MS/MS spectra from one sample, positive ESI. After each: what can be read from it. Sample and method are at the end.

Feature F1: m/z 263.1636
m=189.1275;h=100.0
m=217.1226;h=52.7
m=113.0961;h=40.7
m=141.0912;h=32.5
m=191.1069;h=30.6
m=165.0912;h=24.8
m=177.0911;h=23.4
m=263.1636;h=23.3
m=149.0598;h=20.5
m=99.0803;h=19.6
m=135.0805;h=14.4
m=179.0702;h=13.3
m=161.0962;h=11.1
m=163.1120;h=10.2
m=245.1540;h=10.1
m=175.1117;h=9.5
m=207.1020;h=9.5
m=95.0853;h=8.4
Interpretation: C16H23O3+; most likely C16H22O3 as [M+H]+. No structure assigned. It comes off at 9.0 min.
Peaks:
95.0853 = C7H11+ (loss of C9H12O3)
99.0803 = C6H11O+ (loss of C10H12O2)
113.0961 = C7H13O+ (loss of C9H10O2)
135.0805 = C9H11O+ (loss of C7H12O2)
141.0912 = C8H13O2+ (loss of C8H10O)
149.0598 = C9H9O2+ (loss of C7H14O)
161.0962 = C11H13O+ (loss of C5H10O2)
163.1120 = C11H15O+ (loss of C5H8O2)
165.0912 = C10H13O2+ (loss of C6H10O)
175.1117 = C12H15O+ (loss of C4H8O2)
177.0911 = C11H13O2+ (loss of C5H10O)
179.0702 = C10H11O3+ (loss of C6H12)
189.1275 = C13H17O+ (loss of C3H6O2)
191.1069 = C12H15O2+ (loss of C4H8O)
207.1020 = C12H15O3+ (loss of C4H8)
217.1226 = C14H17O2+ (loss of C2H6O)
245.1540 = C16H21O2+ (loss of H2O)
263.1636 = precursor

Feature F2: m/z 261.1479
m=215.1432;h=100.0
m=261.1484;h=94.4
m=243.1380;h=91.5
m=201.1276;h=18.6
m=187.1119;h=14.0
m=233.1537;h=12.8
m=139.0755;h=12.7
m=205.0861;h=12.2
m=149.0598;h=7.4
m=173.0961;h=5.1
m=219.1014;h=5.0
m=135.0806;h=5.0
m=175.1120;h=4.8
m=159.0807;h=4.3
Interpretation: C16H21O3+; most likely C16H20O3 as [M+H]+. No structure assigned. It comes off at 9.6 min.
Peaks:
135.0806 = C9H11O+ (loss of C7H10O2)
139.0755 = C8H11O2+ (loss of C8H10O)
149.0598 = C9H9O2+ (loss of C7H12O)
159.0807 = C11H11O+ (loss of C5H10O2)
173.0961 = C12H13O+ (loss of C4H8O2)
175.1120 = C12H15O+ (loss of C4H6O2)
187.1119 = C13H15O+ (loss of C3H6O2)
201.1276 = C14H17O+ (loss of C2H4O2)
205.0861 = C12H13O3+ (loss of C4H8)
215.1432 = C15H19O+ (loss of CH2O2)
219.1014 = C13H15O3+ (loss of C3H6)
233.1537 = C15H21O2+ (loss of CO)
243.1380 = C16H19O2+ (loss of H2O)
261.1484 = precursor

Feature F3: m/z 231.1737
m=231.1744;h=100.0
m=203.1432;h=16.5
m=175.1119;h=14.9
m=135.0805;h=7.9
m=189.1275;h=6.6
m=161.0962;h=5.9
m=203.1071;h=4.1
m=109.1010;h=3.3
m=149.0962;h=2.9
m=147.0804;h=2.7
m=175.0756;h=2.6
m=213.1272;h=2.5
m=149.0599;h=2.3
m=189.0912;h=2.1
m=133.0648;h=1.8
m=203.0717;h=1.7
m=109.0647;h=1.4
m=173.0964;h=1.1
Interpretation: The ion is C16H23O+. It comes off at 9.7 min.
Peaks:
109.0647 = C7H9O+ (loss of C9H14)
109.1010 = C8H13+ (loss of C8H10O)
133.0648 = C9H9O+ (loss of C7H14)
135.0805 = C9H11O+ (loss of C7H12)
147.0804 = C10H11O+ (loss of C6H12)
149.0962 = C10H13O+ (loss of C6H10)
161.0962 = C11H13O+ (loss of C5H10)
173.0964 = C12H13O+ (loss of C4H10)
175.1119 = C12H15O+ (loss of C4H8)
189.1275 = C13H17O+ (loss of C3H6)
203.1432 = C14H19O+ (loss of C2H4)
231.1744 = precursor

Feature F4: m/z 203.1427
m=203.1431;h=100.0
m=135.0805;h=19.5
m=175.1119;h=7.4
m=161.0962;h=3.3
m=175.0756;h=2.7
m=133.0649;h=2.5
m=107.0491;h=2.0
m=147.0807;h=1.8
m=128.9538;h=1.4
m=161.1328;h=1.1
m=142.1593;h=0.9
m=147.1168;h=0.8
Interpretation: The ion is C14H19O+. It comes off at 9.7 min.
Peaks:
107.0491 = C7H7O+ (loss of C7H12)
133.0649 = C9H9O+ (loss of C5H10)
135.0805 = C9H11O+ (loss of C5H8)
147.0807 = C10H11O+ (loss of C4H8)
147.1168 = C11H15+ (loss of C3H4O)
161.0962 = C11H13O+ (loss of C3H6)
161.1328 = C12H17+ (loss of C2H2O)
175.1119 = C12H15O+ (loss of C2H4)
203.1431 = precursor

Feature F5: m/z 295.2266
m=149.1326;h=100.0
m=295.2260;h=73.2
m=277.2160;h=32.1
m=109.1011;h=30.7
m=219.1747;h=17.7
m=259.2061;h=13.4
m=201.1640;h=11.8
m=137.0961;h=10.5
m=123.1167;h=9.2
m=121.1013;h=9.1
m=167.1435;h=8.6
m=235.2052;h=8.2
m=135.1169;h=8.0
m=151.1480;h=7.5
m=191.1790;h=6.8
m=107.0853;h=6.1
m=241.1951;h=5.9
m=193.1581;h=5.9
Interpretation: The ion is C18H31O3+. It comes off at 9.8 min.
Peaks:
107.0853 = C8H11+ (loss of C10H20O3)
109.1011 = C8H13+ (loss of C10H18O3)
121.1013 = C9H13+ (loss of C9H18O3)
123.1167 = C9H15+ (loss of C9H16O3)
135.1169 = C10H15+ (loss of C8H16O3)
137.0961 = C9H13O+ (loss of C9H18O2)
149.1326 = C11H17+ (loss of C7H14O3)
151.1480 = C11H19+ (loss of C7H12O3)
167.1435 = C11H19O+ (loss of C7H12O2)
191.1790 = C14H23+ (loss of C4H8O3)
193.1581 = C13H21O+ (loss of C5H10O2)
201.1640 = C15H21+ (loss of C3H10O3)
219.1747 = C15H23O+ (loss of C3H8O2)
235.2052 = C16H27O+ (loss of C2H4O2)
241.1951 = C18H25+ (loss of 3 H2O)
259.2061 = C18H27O+ (loss of 2 H2O)
277.2160 = C18H29O2+ (loss of H2O)
295.2260 = precursor

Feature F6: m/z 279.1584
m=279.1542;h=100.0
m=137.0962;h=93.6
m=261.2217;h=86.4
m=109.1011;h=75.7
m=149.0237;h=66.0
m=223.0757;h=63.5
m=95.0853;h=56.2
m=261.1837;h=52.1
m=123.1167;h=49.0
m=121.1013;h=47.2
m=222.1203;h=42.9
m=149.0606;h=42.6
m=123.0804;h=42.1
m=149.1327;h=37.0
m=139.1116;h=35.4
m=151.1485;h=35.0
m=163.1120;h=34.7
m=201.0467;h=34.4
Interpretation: C16H23O4+; most likely C16H22O4 as [M+H]+. No structure assigned. It comes off at 9.9 min.
Peaks:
95.0853 = C7H11+ (loss of C9H12O4)
109.1011 = C8H13+ (loss of C8H10O4)
121.1013 = C9H13+ (loss of C7H10O4)
123.0804 = C8H11O+ (loss of C8H12O3)
123.1167 = C9H15+ (loss of C7H8O4)
137.0962 = C9H13O+ (loss of C7H10O3)
139.1116 = C9H15O+ (loss of C7H8O3)
149.0237 = C8H5O3+ (loss of C8H18O)
149.0606 = C9H9O2+ (loss of C7H14O2)
149.1327 = C11H17+ (loss of C5H6O4)
151.1485 = C11H19+ (loss of C5H4O4)
163.1120 = C11H15O+ (loss of C5H8O3)
Chance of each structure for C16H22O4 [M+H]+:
Dibutyl phthalate, CCCCOC(=O)c1ccccc1C(=O)OCCCC: 0.11
Diisobutyl phthalate, CC(C)COC(=O)c1ccccc1C(=O)OCC(C)C: 0.03
not listed: 0.86

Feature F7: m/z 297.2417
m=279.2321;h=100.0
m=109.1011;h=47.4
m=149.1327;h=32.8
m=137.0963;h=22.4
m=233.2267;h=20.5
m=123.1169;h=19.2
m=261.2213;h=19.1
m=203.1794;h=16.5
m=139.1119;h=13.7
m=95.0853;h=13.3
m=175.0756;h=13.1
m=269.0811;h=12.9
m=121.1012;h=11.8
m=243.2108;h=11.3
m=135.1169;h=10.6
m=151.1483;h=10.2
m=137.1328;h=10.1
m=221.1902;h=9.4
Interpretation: The ion is C18H33O3+. It comes off at 10.4 min.
Peaks:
95.0853 = C7H11+
109.1011 = C8H13+ (loss of C10H20O3)
121.1012 = C9H13+ (loss of C9H20O3)
123.1169 = C9H15+ (loss of C9H18O3)
135.1169 = C10H15+ (loss of C8H18O3)
137.0963 = C9H13O+ (loss of C9H20O2)
137.1328 = C10H17+ (loss of C8H16O3)
139.1119 = C9H15O+ (loss of C9H18O2)
149.1327 = C11H17+ (loss of C7H16O3)
151.1483 = C11H19+ (loss of C7H14O3)
203.1794 = C15H23+ (loss of C3H10O3)
221.1902 = C15H25O+ (loss of C3H8O2)
233.2267 = C17H29+ (loss of CH2O2 + H2O)
243.2108 = C18H27+ (loss of 3 H2O)
261.2213 = C18H29O+ (loss of 2 H2O)
279.2321 = C18H31O2+ (loss of H2O)

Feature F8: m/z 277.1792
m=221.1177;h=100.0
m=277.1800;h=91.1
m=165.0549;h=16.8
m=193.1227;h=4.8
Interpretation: The ion is C17H25O3+. It comes off at 10.8 min.
Peaks:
165.0549 = C9H9O3+ (loss of C8H16)
193.1227 = C12H17O2+ (loss of C5H8O)
221.1177 = C13H17O3+ (loss of C4H8)
277.1800 = precursor

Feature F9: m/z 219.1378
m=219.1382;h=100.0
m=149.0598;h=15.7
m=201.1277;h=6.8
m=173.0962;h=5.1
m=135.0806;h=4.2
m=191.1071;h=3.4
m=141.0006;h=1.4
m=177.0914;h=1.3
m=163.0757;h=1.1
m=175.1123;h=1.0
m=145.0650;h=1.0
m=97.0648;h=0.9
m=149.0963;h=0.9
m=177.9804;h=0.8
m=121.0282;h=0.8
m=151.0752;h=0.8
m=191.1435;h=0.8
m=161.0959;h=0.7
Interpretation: The ion is C14H19O2+. It comes off at 10.9 min.
Peaks:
97.0648 = C6H9O+ (loss of C8H10O)
121.0282 = C7H5O2+ (loss of C7H14)
135.0806 = C9H11O+ (loss of C5H8O)
145.0650 = C10H9O+ (loss of C4H10O)
149.0598 = C9H9O2+ (loss of C5H10)
149.0963 = C10H13O+ (loss of C4H6O)
151.0752 = C9H11O2+ (loss of C5H8)
161.0959 = C11H13O+ (loss of C3H6O)
163.0757 = C10H11O2+ (loss of C4H8)
173.0962 = C12H13O+ (loss of C2H6O)
175.1123 = C12H15O+ (loss of C2H4O)
177.0914 = C11H13O2+ (loss of C3H6)
191.1071 = C12H15O2+ (loss of C2H4)
191.1435 = C13H19O+ (loss of CO)
201.1277 = C14H17O+ (loss of H2O)
219.1382 = precursor

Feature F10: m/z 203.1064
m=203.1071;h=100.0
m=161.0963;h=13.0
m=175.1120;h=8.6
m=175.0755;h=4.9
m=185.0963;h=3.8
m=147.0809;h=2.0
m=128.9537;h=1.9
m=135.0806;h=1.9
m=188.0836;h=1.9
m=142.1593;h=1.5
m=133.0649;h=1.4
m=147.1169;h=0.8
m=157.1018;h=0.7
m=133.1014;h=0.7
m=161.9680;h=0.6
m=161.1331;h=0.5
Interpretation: The ion is C13H15O2+. It comes off at 11.7 min.
Peaks:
133.0649 = C9H9O+ (loss of C4H6O)
133.1014 = C10H13+ (loss of C3H2O2)
135.0806 = C9H11O+ (loss of C4H4O)
147.0809 = C10H11O+ (loss of C3H4O)
147.1169 = C11H15+ (loss of C2O2)
157.1018 = C12H13+ (loss of CH2O2)
161.0963 = C11H13O+ (loss of C2H2O)
175.0755 = C11H11O2+ (loss of C2H4)
175.1120 = C12H15O+ (loss of CO)
185.0963 = C13H13O+ (loss of H2O)
188.0836 = C12H12O2+•
203.1071 = precursor

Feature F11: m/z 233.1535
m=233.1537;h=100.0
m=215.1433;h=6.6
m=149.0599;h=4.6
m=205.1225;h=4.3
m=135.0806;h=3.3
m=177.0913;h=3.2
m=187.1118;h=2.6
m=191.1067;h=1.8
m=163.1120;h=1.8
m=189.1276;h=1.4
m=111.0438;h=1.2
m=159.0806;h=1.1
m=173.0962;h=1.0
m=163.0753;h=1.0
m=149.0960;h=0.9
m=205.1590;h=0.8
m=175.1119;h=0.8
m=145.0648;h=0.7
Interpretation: The ion is C15H21O2+. It comes off at 11.8 min.
Peaks:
111.0438 = C6H7O2+ (loss of C9H14)
135.0806 = C9H11O+ (loss of C6H10O)
145.0648 = C10H9O+ (loss of C5H12O)
149.0599 = C9H9O2+ (loss of C6H12)
149.0960 = C10H13O+ (loss of C5H8O)
159.0806 = C11H11O+ (loss of C4H10O)
163.0753 = C10H11O2+ (loss of C5H10)
163.1120 = C11H15O+ (loss of C4H6O)
173.0962 = C12H13O+ (loss of C3H8O)
175.1119 = C12H15O+ (loss of C3H6O)
177.0913 = C11H13O2+ (loss of C4H8)
187.1118 = C13H15O+ (loss of C2H6O)
189.1276 = C13H17O+ (loss of C2H4O)
191.1067 = C12H15O2+ (loss of C3H6)
205.1225 = C13H17O2+ (loss of C2H4)
205.1590 = C14H21O+ (loss of CO)
215.1433 = C15H19O+ (loss of H2O)
233.1537 = precursor

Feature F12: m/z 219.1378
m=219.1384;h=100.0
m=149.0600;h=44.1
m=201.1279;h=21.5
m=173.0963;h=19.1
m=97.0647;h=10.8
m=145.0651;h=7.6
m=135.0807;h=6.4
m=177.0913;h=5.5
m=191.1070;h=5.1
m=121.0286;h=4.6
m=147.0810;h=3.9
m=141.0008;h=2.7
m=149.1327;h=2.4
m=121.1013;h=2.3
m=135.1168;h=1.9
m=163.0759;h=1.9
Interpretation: The ion is C14H19O2+. It comes off at 11.9 min.
Peaks:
97.0647 = C6H9O+ (loss of C8H10O)
121.0286 = C7H5O2+ (loss of C7H14)
121.1013 = C9H13+ (loss of C5H6O2)
135.0807 = C9H11O+ (loss of C5H8O)
135.1168 = C10H15+ (loss of C4H4O2)
145.0651 = C10H9O+ (loss of C4H10O)
147.0810 = C10H11O+ (loss of C4H8O)
149.0600 = C9H9O2+ (loss of C5H10)
149.1327 = C11H17+ (loss of C3H2O2)
163.0759 = C10H11O2+ (loss of C4H8)
173.0963 = C12H13O+ (loss of C2H6O)
177.0913 = C11H13O2+ (loss of C3H6)
191.1070 = C12H15O2+ (loss of C2H4)
201.1279 = C14H17O+ (loss of H2O)
219.1384 = precursor

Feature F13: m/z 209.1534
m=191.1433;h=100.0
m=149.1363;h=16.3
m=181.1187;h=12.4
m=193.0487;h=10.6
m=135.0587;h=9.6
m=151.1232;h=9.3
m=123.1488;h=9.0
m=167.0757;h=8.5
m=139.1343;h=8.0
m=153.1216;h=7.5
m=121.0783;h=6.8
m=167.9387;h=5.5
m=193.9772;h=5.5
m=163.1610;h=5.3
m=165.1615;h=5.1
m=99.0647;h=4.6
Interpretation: The ion is C13H21O2+. It comes off at 12.3 min.
Peaks:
191.1433 = C13H19O+ (loss of H2O)

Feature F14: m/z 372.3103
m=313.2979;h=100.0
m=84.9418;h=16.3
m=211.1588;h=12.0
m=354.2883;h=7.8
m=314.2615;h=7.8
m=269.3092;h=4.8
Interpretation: The ion is C21H42NO4+. It comes off at 13.2 min.

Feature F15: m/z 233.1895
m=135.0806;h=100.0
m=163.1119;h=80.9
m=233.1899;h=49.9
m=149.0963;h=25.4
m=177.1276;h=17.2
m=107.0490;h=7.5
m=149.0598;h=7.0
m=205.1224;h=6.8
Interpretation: The ion is C16H25O+. It comes off at 14.6 min.
Peaks:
107.0490 = C7H7O+ (loss of C9H18)
135.0806 = C9H11O+ (loss of C7H14)
149.0963 = C10H13O+ (loss of C6H12)
163.1119 = C11H15O+ (loss of C5H10)
177.1276 = C12H17O+ (loss of C4H8)
233.1899 = precursor

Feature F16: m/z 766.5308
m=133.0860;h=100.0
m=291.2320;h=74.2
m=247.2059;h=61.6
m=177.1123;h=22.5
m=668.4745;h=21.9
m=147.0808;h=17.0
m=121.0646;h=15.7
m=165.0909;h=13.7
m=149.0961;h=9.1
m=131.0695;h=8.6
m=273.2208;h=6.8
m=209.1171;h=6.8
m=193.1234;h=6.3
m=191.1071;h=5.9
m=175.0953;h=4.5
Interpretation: The ion is C39H76NO13+. It comes off at 14.7 min.
Peaks:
121.0646 = C8H9O+
131.0695 = C6H11O3+
133.0860 = C6H13O3+
147.0808 = C10H11O+
149.0961 = C10H13O+
165.0909 = C10H13O2+
177.1123 = C8H17O4+
191.1071 = C12H15O2+
193.1234 = C12H17O2+
209.1171 = C12H17O3+
247.2059 = C17H27O+
273.2208 = C19H29O+
291.2320 = C19H31O2+
668.4745 = C37H66NO9+ (loss of C2H10O4)

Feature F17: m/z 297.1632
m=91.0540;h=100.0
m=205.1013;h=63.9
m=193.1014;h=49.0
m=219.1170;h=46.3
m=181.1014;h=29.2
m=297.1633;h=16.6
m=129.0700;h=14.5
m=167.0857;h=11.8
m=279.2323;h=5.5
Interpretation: The ion is C23H21+. It comes off at 14.9 min.
Peaks:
91.0540 = C7H7+
129.0700 = C10H9+ (loss of C13H12)
167.0857 = C13H11+ (loss of C10H10)
181.1014 = C14H13+ (loss of C9H8)
193.1014 = C15H13+ (loss of C8H8)
205.1013 = C16H13+ (loss of C7H8)
219.1170 = C17H15+ (loss of C6H6)
297.1633 = precursor

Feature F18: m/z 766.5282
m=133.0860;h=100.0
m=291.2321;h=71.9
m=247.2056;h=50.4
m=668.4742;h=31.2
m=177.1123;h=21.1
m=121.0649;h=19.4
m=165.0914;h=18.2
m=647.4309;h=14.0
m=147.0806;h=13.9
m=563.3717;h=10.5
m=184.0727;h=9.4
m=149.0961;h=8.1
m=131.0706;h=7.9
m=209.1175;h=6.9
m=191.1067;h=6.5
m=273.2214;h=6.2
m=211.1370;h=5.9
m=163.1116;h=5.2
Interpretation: The ion is C39H76NO13+. Likely class: Phenol ethers. It comes off at 15.7 min.
Peaks:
121.0649 = C8H9O+
131.0706 = C6H11O3+
133.0860 = C6H13O3+
147.0806 = C10H11O+
149.0961 = C10H13O+
163.1116 = C11H15O+
165.0914 = C10H13O2+
177.1123 = C8H17O4+
191.1067 = C12H15O2+
209.1175 = C12H17O3+
247.2056 = C17H27O+
273.2214 = C19H29O+
291.2321 = C19H31O2+
668.4742 = C37H66NO9+ (loss of C2H10O4)

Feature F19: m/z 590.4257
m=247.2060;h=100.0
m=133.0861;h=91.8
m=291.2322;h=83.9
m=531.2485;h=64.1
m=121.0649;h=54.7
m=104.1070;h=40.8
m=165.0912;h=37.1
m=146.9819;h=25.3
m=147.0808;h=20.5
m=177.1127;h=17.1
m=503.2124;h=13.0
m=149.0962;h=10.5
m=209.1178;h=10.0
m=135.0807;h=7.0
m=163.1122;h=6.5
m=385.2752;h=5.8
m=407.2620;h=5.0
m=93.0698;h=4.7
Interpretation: The ion is C31H60NO9+. It comes off at 15.7 min.
Peaks:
93.0698 = C7H9+
121.0649 = C8H9O+
135.0807 = C9H11O+
147.0808 = C10H11O+
149.0962 = C10H13O+
163.1122 = C11H15O+
165.0912 = C10H13O2+
209.1178 = C12H17O3+
247.2060 = C17H27O+
291.2322 = C19H31O2+

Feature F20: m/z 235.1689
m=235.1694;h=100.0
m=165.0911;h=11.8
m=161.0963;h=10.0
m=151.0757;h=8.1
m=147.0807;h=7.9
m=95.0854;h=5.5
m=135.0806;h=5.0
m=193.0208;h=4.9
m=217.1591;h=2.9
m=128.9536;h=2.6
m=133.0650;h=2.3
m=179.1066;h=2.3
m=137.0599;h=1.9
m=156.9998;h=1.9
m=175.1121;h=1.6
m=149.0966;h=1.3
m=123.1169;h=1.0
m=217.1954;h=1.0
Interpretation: C15H23O2+; most likely C15H22O2 as [M+H]+. No structure assigned. It comes off at 16.0 min.
Peaks:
95.0854 = C7H11+ (loss of C8H12O2)
123.1169 = C9H15+ (loss of C6H8O2)
133.0650 = C9H9O+ (loss of C6H14O)
135.0806 = C9H11O+ (loss of C6H12O)
137.0599 = C8H9O2+ (loss of C7H14)
147.0807 = C10H11O+ (loss of C5H12O)
149.0966 = C10H13O+ (loss of C5H10O)
151.0757 = C9H11O2+ (loss of C6H12)
161.0963 = C11H13O+ (loss of C4H10O)
165.0911 = C10H13O2+ (loss of C5H10)
175.1121 = C12H15O+ (loss of C3H8O)
179.1066 = C11H15O2+ (loss of C4H8)
217.1591 = C15H21O+ (loss of H2O)
235.1694 = precursor

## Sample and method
Organism or sample type: Homo sapiens
Mass spectrometer: LTQ Orbitrap Velos
Study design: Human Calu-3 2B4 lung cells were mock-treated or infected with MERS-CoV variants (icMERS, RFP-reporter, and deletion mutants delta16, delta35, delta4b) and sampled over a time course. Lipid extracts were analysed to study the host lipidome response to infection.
Sample: method: lipidomics, positive mode; material: Calu-3 2B4 cells; treatment: mock infection; time: 0 hours
Title: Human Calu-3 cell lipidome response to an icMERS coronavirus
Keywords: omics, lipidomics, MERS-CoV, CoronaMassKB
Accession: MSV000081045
